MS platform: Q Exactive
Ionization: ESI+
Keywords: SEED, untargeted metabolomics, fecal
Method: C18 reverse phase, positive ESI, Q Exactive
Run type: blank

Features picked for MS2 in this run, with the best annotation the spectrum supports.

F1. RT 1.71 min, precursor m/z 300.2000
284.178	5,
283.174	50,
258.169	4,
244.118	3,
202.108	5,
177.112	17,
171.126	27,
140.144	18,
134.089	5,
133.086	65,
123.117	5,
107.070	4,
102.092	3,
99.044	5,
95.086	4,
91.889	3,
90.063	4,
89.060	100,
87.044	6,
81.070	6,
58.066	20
Composition C12H30NO7+; not identified further. Estimated probability 1.00.
Peaks: 81.070: C6H9+; 87.044: C4H7O2+; 89.060: C4H9O2+; 99.044: C5H7O2+; 123.117: C9H15+ (C3H15NO7 lost); 133.086: C6H13O3+ (C6H17NO4 lost); 202.108: C9H16NO4+ (C3H14O3 lost); 283.174: C12H27O7+ (NH3 lost)

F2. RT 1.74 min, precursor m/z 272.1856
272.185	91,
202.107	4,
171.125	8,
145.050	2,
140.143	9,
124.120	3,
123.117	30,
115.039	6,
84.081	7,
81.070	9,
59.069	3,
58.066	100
C14H26NO4+; most likely C14H25NO4 as [M+H]+. No structure assigned. Estimated probability 0.97.
Peaks: 58.066: C3H8N+; 81.070: C6H9+ (C8H17NO4 lost); 84.081: C5H10N+ (C9H16O4 lost); 115.039: C5H7O3+ (C9H19NO lost); 123.117: C9H15+ (C5H11NO4 lost); 140.143: C9H18N+ (C5H8O4 lost); 202.107: C9H16NO4+ (C5H10 lost); 272.185: C14H26NO4+ (precursor)
Possible structures for C14H25NO4 [M+H]+ (probability): 0.25 COC(=O)CCC(=O)OC1CC(C)(C)NC(C)(C)C1; 0.23 CC1(C)CC(OC(=O)CCCC(=O)O)CC(C)(C)N1; 0.04 CC(CC(=O)OC1CC(C)(C)NC(C)(C)C1)C(=O)O; 0.48 none of these

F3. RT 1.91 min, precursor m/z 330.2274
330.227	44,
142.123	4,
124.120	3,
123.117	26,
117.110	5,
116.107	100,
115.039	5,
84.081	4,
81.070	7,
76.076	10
C17H32NO5+; most likely C17H31NO5 as [M+H]+. No structure assigned. Class: Fatty Acyls. Estimated probability 0.97.
Peaks: 76.076: C3H10NO+; 81.070: C6H9+; 84.081: C5H10N+; 115.039: C5H7O3+; 116.107: C6H14NO+; 123.117: C9H15+; 330.227: C17H32NO5+ (precursor)
Possible structures for C17H31NO5 [M+H]+ (probability): 0.09 COCCN1C(C)(C)CC(OC(=O)CCCC(=O)O)CC1(C)C (in silico); 0.06 COCCN1C(C)(C)CC(OC(=O)CCC(=O)OC)CC1(C)C (in silico); 0.85 none of these

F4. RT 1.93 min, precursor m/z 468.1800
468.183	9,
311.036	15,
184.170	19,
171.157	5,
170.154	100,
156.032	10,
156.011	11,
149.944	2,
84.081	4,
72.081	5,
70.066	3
Unassigned.

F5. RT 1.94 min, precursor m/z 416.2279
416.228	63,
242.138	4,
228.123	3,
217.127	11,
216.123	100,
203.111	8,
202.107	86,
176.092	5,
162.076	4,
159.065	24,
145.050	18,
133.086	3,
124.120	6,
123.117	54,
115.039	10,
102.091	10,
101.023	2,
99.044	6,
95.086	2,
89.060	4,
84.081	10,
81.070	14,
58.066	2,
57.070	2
C20H34NO8+; most likely C20H33NO8 as [M+H]+. No structure assigned. Estimated probability 0.96.
Peaks: 81.070: C6H9+; 84.081: C5H10N+; 89.060: C4H9O2+; 99.044: C5H7O2+; 102.091: C5H12NO+; 115.039: C5H7O3+; 123.117: C9H15+; 145.050: C6H9O4+; 159.065: C7H11O4+; 162.076: C6H12NO4+; 176.092: C7H14NO4+; 202.107: C9H16NO4+; 216.123: C10H18NO4+; 242.138: C12H20NO4+ (C8H14O4 lost); 416.228: C20H34NO8+ (precursor)

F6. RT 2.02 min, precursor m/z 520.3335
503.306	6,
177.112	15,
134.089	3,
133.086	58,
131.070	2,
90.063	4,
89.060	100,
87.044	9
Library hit: undecaethylene glycol; C22H46O12; [M+NH4]+; OCCOCCOCCOCCOCCOCCOCCOCCOCCOCCOCCO.
Peaks: 87.044: C4H7O2+; 89.060: C4H9O2+ (*CCOCCO); 131.070: C6H11O3+; 133.086: C6H13O3+ (*CCOCCOCCO); 177.112: C8H17O4+ (*CCOCCOCCOCCO); 503.306: C22H47O12+ (NH3 lost)

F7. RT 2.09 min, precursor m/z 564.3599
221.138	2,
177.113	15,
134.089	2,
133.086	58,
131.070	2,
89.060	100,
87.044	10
Putatively dodecaethylene glycol (C24H50O13, [M+NH4]+): OCCOCCOCCOCCOCCOCCOCCOCCOCCOCCOCCOCCO.
Peaks: 87.044: C4H7O2+; 89.060: C4H9O2+ (*CCOCCO); 131.070: C6H11O3+; 133.086: C6H13O3+ (*CCOCCOCCO); 177.113: C8H17O4+ (*CCOCCOCCOCCO); 221.138: C10H21O5+ (*CCOCCOCCOCCOCCO)

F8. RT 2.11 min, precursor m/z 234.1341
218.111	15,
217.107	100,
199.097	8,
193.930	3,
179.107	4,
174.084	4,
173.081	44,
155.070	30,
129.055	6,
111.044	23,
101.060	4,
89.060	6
Composition C10H20NO5+; not identified further. Estimated probability 1.00.
Peaks: 89.060: C4H9O2+ (C6H11NO3 lost); 111.044: C6H7O2+ (C4H13NO3 lost); 129.055: C6H9O3+ (C4H11NO2 lost); 155.070: C8H11O3+ (C2H9NO2 lost); 173.081: C8H13O4+ (C2H7NO lost); 199.097: C10H15O4+ (H2O + NH3 lost); 217.107: C10H17O5+ (NH3 lost)
